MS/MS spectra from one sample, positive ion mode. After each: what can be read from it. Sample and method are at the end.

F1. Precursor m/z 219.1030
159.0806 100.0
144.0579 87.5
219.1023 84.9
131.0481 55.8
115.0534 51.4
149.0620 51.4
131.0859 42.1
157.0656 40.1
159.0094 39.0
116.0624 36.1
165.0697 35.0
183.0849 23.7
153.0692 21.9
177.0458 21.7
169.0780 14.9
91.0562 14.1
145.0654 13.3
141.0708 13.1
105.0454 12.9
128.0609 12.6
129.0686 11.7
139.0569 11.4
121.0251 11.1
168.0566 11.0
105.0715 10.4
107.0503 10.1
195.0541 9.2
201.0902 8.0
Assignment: The ion is C13H15O3+. Confidence 1.00. RT = 3.7 min

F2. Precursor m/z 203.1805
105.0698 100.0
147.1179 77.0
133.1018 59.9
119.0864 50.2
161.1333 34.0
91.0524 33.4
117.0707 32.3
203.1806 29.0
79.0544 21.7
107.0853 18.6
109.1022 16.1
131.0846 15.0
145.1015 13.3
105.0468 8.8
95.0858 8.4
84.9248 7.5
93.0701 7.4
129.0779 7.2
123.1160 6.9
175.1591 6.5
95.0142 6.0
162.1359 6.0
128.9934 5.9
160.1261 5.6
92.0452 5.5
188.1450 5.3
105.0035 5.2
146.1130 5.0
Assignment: The ion is C15H23+. Confidence 1.00. RT = 4.0 min

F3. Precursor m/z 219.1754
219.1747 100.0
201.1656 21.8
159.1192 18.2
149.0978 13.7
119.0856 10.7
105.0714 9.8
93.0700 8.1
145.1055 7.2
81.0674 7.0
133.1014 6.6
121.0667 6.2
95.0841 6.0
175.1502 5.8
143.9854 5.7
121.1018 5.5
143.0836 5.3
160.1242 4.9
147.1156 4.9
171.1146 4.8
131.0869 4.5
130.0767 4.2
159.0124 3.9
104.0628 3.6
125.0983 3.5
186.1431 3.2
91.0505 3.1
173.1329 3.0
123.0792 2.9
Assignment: The ion is C15H23O+. Confidence 0.98. RT = 3.9 min

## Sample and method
MS platform: Maxis II HD Bruker q-TOF
This injection: run type: standard
Study: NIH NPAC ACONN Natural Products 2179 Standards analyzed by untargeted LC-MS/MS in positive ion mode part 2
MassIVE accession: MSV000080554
